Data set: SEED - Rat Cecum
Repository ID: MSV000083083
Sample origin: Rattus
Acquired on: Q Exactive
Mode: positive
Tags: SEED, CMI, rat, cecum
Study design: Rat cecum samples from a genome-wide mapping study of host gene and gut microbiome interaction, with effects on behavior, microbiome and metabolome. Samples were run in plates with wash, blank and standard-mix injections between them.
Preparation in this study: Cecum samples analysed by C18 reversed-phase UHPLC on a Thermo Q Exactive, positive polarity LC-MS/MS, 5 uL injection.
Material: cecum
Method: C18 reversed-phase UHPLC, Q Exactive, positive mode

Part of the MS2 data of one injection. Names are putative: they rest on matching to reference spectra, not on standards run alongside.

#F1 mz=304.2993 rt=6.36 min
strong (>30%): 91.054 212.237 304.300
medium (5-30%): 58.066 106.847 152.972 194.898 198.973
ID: Benzododecinium, CCCCCCCCCCCC[N+](C)(C)Cc1ccccc1 or a close isomer (C21H38N, [M]+). Confidence 0.94.
Peak formulas, by exact mass: 58.066 = C3H8N+; 91.054 = C7H7+; 212.237 = C14H30N+ (loss of C7H8); 304.300 = C21H38N+ (precursor)
Possible structures for C21H38N [M]+ (probability): Benzododecinium, CCCCCCCCCCCC[N+](C)(C)Cc1ccccc1, p=0.94; not listed, p=0.06

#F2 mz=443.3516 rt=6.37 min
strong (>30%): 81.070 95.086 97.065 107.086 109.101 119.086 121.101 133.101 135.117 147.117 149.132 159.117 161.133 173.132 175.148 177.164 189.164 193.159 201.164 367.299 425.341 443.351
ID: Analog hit: 22-Hydoxy-2-hopen-1-one | CC(C)(O)C1CCC2(C)C1CCC1(C)C2CCC2C3(C)C(=O)C=CC(C)(C)C3CCC21C | [M+H]+ | delta +1.9793 | +O -CH2. Likely C29H46O3, observed as [M+H]+. Treat the relationship as a lead only.
Peak formulas, by exact mass: 81.070 = C6H9+; 95.086 = C7H11+; 97.065 = C6H9O+; 107.086 = C8H11+; 109.101 = C8H13+; 119.086 = C9H11+; 121.101 = C9H13+; 133.101 = C10H13+; 135.117 = C10H15+; 147.117 = C11H15+; 149.132 = C11H17+; 159.117 = C12H15+; 161.133 = C12H17+; 173.132 = C13H17+; 175.148 = C13H19+; 177.164 = C13H21+; 189.164 = C14H21+; 193.159 = C13H21O+; 201.164 = C15H21+; 367.299 = C26H39O+ (loss of C3H8O2); 425.341 = C29H45O2+ (loss of H2O); 443.351 = C29H47O3+ (precursor)

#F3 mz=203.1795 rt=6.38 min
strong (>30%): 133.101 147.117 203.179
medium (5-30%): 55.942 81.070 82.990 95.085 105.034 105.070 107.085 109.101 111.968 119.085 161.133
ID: Ion formula C15H23+; adduct and structure open. Confidence 1.00.
Peak formulas, by exact mass: 81.070 = C6H9+; 95.085 = C7H11+; 105.070 = C8H9+ (loss of C7H14); 107.085 = C8H11+ (loss of C7H12); 109.101 = C8H13+ (loss of C7H10); 119.085 = C9H11+ (loss of C6H12); 133.101 = C10H13+ (loss of C5H10); 147.117 = C11H15+ (loss of C4H8); 161.133 = C12H17+ (loss of C3H6); 203.179 = C15H23+ (precursor)

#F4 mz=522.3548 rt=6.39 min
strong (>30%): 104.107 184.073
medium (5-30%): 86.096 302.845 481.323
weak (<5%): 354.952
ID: lysophosphatidylcholine; LPC 18:1; C26H52NO7P; [M+H]+. The chain is known only by its carbons and double bonds.
Peak formulas, by exact mass: 86.096 = C5H12N+; 104.107 = C5H14NO+; 184.073 = C5H15NO4P+

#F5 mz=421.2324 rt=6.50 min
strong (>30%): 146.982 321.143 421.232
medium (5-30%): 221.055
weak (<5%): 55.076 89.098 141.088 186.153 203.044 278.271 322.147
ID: Likely formula C18H39O7P ([M+Na]+, ion C18H39NaO7P+). Confidence 1.00.
Peak formulas, by exact mass: 141.088 = C6H14NaO2+; 146.982 = C2H5NaO4P+; 203.044 = C6H13NaO4P+; 221.055 = C6H15NaO5P+; 321.143 = C12H27NaO6P+; 421.232 = C18H39NaO7P+ (precursor)
Possible structures for C18H39O7P [M+Na]+ (probability): Tri(butoxyethyl)phosphate, CCCCOCCOP(=O)(OCCOCCCC)OCCOCCCC, p=0.17; not listed, p=0.83

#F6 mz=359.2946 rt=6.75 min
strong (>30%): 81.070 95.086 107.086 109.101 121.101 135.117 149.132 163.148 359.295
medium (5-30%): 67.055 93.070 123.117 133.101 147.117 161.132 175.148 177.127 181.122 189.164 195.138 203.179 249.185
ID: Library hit: Lithocholic acid; C24H40O3; [M+H-H2O]+; CC(CCC(=O)O)C1CCC2C3CCC4CC(O)CCC4(C)C3CCC12C.
Peak formulas, by exact mass: 67.055 = C5H7+; 81.070 = C6H9+; 93.070 = C7H9+; 95.086 = C7H11+; 107.086 = C8H11+; 109.101 = C8H13+; 121.101 = C9H13+; 123.117 = C9H15+; 133.101 = C10H13+; 135.117 = C10H15+; 147.117 = C11H15+; 149.132 = C11H17+; 161.132 = C12H17+; 163.148 = C12H19+; 175.148 = C13H19+; 177.127 = C12H17O+; 181.122 = C11H17O2+; 189.164 = C14H21+; 195.138 = C12H19O2+; 203.179 = C15H23+; 249.185 = C16H25O2+; 359.295 = C24H39O2+ (precursor)

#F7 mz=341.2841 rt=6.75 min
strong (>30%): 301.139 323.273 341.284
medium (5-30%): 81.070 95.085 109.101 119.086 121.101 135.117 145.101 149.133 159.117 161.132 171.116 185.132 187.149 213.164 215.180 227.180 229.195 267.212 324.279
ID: Ion formula C24H37O+; adduct and structure open. Confidence 1.00.
Peak formulas, by exact mass: 81.070 = C6H9+; 95.085 = C7H11+; 109.101 = C8H13+; 119.086 = C9H11+; 121.101 = C9H13+; 135.117 = C10H15+; 145.101 = C11H13+; 149.133 = C11H17+; 159.117 = C12H15+; 161.132 = C12H17+; 171.116 = C13H15+; 185.132 = C14H17+; 187.149 = C14H19+; 213.164 = C16H21+; 215.180 = C16H23+; 227.180 = C17H23+; 229.195 = C17H25+; 267.212 = C20H27+ (loss of C4H10O); 323.273 = C24H35+ (loss of H2O); 341.284 = C24H37O+ (precursor)
Possible structures (probability): CC(CCC=O)C1CCC2C3CCC4CC(O)CCC4(C)C3=CCC12C as [M+H-H2O]+, p=0.04; CC(=O)CCCC1CCC2C3CC=C4CC(O)CCC4(C)C3CCC12C as [M+H-H2O]+, p=0.03; Lithocholic acid, CC(CCC(=O)O)C1CCC2C3CCC4CC(O)CCC4(C)C3CCC12C as [M+H-2H2O]+, p=0.03; not listed, p=0.90

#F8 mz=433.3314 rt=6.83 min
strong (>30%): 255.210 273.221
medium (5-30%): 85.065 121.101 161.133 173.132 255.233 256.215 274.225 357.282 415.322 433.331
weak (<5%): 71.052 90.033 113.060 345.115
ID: Ion formula C27H45O4+; adduct and structure open. Confidence 1.00.
Peak formulas, by exact mass: 85.065 = C5H9O+; 113.060 = C6H9O2+; 121.101 = C9H13+; 161.133 = C12H17+; 173.132 = C13H17+; 255.210 = C19H27+; 273.221 = C19H29O+; 415.322 = C27H43O3+ (loss of H2O); 433.331 = C27H45O4+ (precursor)

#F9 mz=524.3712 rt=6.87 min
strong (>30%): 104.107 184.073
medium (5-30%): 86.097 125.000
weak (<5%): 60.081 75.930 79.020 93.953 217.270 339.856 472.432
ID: Level 3: LPC 18:0 | C26H54NO7P | [M+H]+.
Peak formulas, by exact mass: 86.097 = C5H12N+; 104.107 = C5H14NO+; 125.000 = C2H6O4P+; 184.073 = C5H15NO4P+

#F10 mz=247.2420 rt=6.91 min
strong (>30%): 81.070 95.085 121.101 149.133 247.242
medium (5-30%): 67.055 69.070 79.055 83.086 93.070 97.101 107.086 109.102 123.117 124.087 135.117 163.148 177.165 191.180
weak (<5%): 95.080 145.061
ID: Ion formula C18H31+; adduct and structure open. Confidence 1.00.
Peak formulas, by exact mass: 67.055 = C5H7+; 69.070 = C5H9+; 79.055 = C6H7+; 81.070 = C6H9+; 83.086 = C6H11+; 93.070 = C7H9+; 95.085 = C7H11+; 97.101 = C7H13+; 107.086 = C8H11+; 109.102 = C8H13+; 121.101 = C9H13+; 123.117 = C9H15+; 135.117 = C10H15+; 149.133 = C11H17+ (loss of C7H14); 163.148 = C12H19+ (loss of C6H12); 177.165 = C13H21+ (loss of C5H10); 191.180 = C14H23+ (loss of C4H8); 247.242 = C18H31+ (precursor)

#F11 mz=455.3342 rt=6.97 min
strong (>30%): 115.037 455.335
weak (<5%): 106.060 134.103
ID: Ion formula C24H48NaO6+; adduct and structure open. Confidence 0.94.
Peak formulas, by exact mass: 115.037 = C3H8NaO3+; 455.335 = C24H48NaO6+ (precursor)

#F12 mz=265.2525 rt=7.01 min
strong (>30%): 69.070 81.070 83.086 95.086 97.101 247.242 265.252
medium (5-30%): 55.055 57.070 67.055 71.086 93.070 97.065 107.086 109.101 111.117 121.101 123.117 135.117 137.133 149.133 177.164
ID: C18H34O2, seen as [M+H-H2O]+: FA 18:1. The chain is known only by its carbons and double bonds.
Peak formulas, by exact mass: 55.055 = C4H7+; 57.070 = C4H9+; 67.055 = C5H7+; 69.070 = C5H9+; 71.086 = C5H11+; 81.070 = C6H9+; 83.086 = C6H11+; 93.070 = C7H9+; 95.086 = C7H11+; 97.065 = C6H9O+; 97.101 = C7H13+; 107.086 = C8H11+; 109.101 = C8H13+; 111.117 = C8H15+; 121.101 = C9H13+; 123.117 = C9H15+; 135.117 = C10H15+; 137.133 = C10H17+; 149.133 = C11H17+; 177.164 = C13H21+ (loss of C5H12O); 247.242 = C18H31+ (loss of H2O); 265.252 = C18H33O+ (precursor)

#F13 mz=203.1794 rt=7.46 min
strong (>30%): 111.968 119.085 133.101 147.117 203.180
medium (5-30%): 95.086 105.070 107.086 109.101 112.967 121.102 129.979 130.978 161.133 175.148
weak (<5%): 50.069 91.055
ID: Ion formula C15H23+; adduct and structure open. Confidence 1.00.
Peak formulas, by exact mass: 91.055 = C7H7+; 95.086 = C7H11+; 105.070 = C8H9+ (loss of C7H14); 107.086 = C8H11+ (loss of C7H12); 109.101 = C8H13+ (loss of C7H10); 119.085 = C9H11+ (loss of C6H12); 121.102 = C9H13+ (loss of C6H10); 133.101 = C10H13+ (loss of C5H10); 147.117 = C11H15+ (loss of C4H8); 161.133 = C12H17+ (loss of C3H6); 175.148 = C13H19+ (loss of C2H4); 203.180 = C15H23+ (precursor)

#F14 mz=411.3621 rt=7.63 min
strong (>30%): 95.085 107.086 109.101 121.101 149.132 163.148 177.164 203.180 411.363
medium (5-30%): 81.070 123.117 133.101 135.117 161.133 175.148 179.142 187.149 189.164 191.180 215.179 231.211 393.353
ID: Ion formula C29H47O+; adduct and structure open. Confidence 1.00.
Peak formulas, by exact mass: 81.070 = C6H9+; 95.085 = C7H11+; 107.086 = C8H11+; 109.101 = C8H13+; 121.101 = C9H13+; 123.117 = C9H15+; 133.101 = C10H13+; 135.117 = C10H15+; 149.132 = C11H17+; 161.133 = C12H17+; 163.148 = C12H19+; 175.148 = C13H19+; 177.164 = C13H21+; 187.149 = C14H19+; 189.164 = C14H21+; 191.180 = C14H23+; 203.180 = C15H23+; 215.179 = C16H23+; 231.211 = C17H27+; 393.353 = C29H45+ (loss of H2O); 411.363 = C29H47O+ (precursor)

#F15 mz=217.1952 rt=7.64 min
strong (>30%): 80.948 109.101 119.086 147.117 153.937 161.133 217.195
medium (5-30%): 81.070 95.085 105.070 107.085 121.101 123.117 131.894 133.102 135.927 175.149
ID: Ion formula C16H25+; adduct and structure open. Confidence 1.00.
Peak formulas, by exact mass: 81.070 = C6H9+; 95.085 = C7H11+; 105.070 = C8H9+; 107.085 = C8H11+; 109.101 = C8H13+; 119.086 = C9H11+ (loss of C7H14); 121.101 = C9H13+ (loss of C7H12); 123.117 = C9H15+ (loss of C7H10); 133.102 = C10H13+ (loss of C6H12); 147.117 = C11H15+ (loss of C5H10); 161.133 = C12H17+ (loss of C4H8); 175.149 = C13H19+ (loss of C3H6); 217.195 = C16H25+ (precursor)

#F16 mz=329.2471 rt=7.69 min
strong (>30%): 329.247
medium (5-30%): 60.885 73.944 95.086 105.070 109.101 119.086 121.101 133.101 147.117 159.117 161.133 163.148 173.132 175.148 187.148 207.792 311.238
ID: Ion formula C22H33O2+; adduct and structure open. Confidence 1.00.
Peak formulas, by exact mass: 95.086 = C7H11+; 105.070 = C8H9+; 109.101 = C8H13+; 119.086 = C9H11+; 121.101 = C9H13+; 133.101 = C10H13+; 147.117 = C11H15+; 159.117 = C12H15+; 161.133 = C12H17+; 163.148 = C12H19+; 173.132 = C13H17+; 175.148 = C13H19+; 187.148 = C14H19+; 311.238 = C22H31O+ (loss of H2O); 329.247 = C22H33O2+ (precursor)

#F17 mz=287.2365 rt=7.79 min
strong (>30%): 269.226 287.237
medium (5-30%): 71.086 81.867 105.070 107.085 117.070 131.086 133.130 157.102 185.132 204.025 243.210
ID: Ion formula C20H31O+; adduct and structure open. Confidence 1.00.
Peak formulas, by exact mass: 71.086 = C5H11+; 105.070 = C8H9+; 107.085 = C8H11+; 117.070 = C9H9+; 131.086 = C10H11+; 157.102 = C12H13+; 185.132 = C14H17+; 243.210 = C18H27+ (loss of C2H4O); 269.226 = C20H29+ (loss of H2O); 287.237 = C20H31O+ (precursor)

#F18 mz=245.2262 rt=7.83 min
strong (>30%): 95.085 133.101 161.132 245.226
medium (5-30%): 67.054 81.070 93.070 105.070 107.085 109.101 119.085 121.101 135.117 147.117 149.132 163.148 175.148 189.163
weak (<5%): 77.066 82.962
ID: Ion formula C18H29+; adduct and structure open. Confidence 1.00.
Peak formulas, by exact mass: 67.054 = C5H7+; 81.070 = C6H9+; 93.070 = C7H9+; 95.085 = C7H11+; 105.070 = C8H9+; 107.085 = C8H11+; 109.101 = C8H13+; 119.085 = C9H11+; 121.101 = C9H13+; 133.101 = C10H13+; 135.117 = C10H15+; 147.117 = C11H15+ (loss of C7H14); 149.132 = C11H17+ (loss of C7H12); 161.132 = C12H17+ (loss of C6H12); 163.148 = C12H19+ (loss of C6H10); 175.148 = C13H19+ (loss of C5H10); 189.163 = C14H21+ (loss of C4H8); 245.226 = C18H29+ (precursor)

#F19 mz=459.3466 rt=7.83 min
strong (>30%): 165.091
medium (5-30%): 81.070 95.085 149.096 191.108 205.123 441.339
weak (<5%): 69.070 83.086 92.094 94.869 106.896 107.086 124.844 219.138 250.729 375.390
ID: Ion formula C29H47O4+; adduct and structure open. Class: Prenol lipids. Confidence 1.00.
Peak formulas, by exact mass: 69.070 = C5H9+; 81.070 = C6H9+; 83.086 = C6H11+; 95.085 = C7H11+; 107.086 = C8H11+; 149.096 = C10H13O+; 165.091 = C10H13O2+; 191.108 = C12H15O2+; 205.123 = C13H17O2+; 219.138 = C14H19O2+

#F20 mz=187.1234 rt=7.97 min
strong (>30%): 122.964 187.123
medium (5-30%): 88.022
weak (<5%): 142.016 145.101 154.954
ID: Unknown.

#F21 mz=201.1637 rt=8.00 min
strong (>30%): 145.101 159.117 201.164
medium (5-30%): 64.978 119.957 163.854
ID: Ion formula C15H21+; adduct and structure open. Confidence 1.00.
Peak formulas, by exact mass: 145.101 = C11H13+ (loss of C4H8); 159.117 = C12H15+ (loss of C3H6); 201.164 = C15H21+ (precursor)

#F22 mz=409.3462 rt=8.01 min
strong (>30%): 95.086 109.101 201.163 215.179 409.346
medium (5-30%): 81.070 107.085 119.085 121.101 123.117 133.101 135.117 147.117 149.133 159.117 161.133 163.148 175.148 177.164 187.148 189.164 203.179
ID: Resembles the [M+H-H2O]+ spectrum of Betulin (C=C(C)C1CCC2(CO)CCC3(C)C(CCC4C5(C)CCC(O)C(C)(C)C5CCC43C)C12, m/z 425.3778); the precursor differs by -CH4. That gives C29H45O+. Treat the relationship as a lead only.
Peak formulas, by exact mass: 81.070 = C6H9+; 95.086 = C7H11+; 107.085 = C8H11+; 109.101 = C8H13+; 119.085 = C9H11+; 121.101 = C9H13+; 123.117 = C9H15+; 133.101 = C10H13+; 135.117 = C10H15+; 147.117 = C11H15+; 149.133 = C11H17+; 159.117 = C12H15+; 161.133 = C12H17+; 163.148 = C12H19+; 175.148 = C13H19+; 177.164 = C13H21+; 187.148 = C14H19+; 189.164 = C14H21+; 201.163 = C15H21+; 203.179 = C15H23+; 215.179 = C16H23+; 409.346 = C29H45O+ (precursor)

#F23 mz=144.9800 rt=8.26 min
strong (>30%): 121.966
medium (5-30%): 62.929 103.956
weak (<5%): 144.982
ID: No confident match or formula.

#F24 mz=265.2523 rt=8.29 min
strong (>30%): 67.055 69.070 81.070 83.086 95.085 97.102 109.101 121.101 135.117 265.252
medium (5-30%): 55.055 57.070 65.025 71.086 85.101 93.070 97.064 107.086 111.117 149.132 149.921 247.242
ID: FA 18:1, C18H34O2, [M+H-H2O]+ (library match). The chain is known only by its carbons and double bonds.
Peak formulas, by exact mass: 55.055 = C4H7+; 57.070 = C4H9+; 67.055 = C5H7+; 69.070 = C5H9+; 71.086 = C5H11+; 81.070 = C6H9+; 83.086 = C6H11+; 85.101 = C6H13+; 93.070 = C7H9+; 95.085 = C7H11+; 97.064 = C6H9O+; 97.102 = C7H13+; 107.086 = C8H11+; 109.101 = C8H13+; 111.117 = C8H15+; 121.101 = C9H13+; 135.117 = C10H15+; 149.132 = C11H17+; 247.242 = C18H31+ (loss of H2O); 265.252 = C18H33O+ (precursor)

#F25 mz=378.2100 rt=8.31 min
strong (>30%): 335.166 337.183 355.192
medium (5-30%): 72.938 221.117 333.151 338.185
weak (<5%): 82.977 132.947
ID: Unknown.
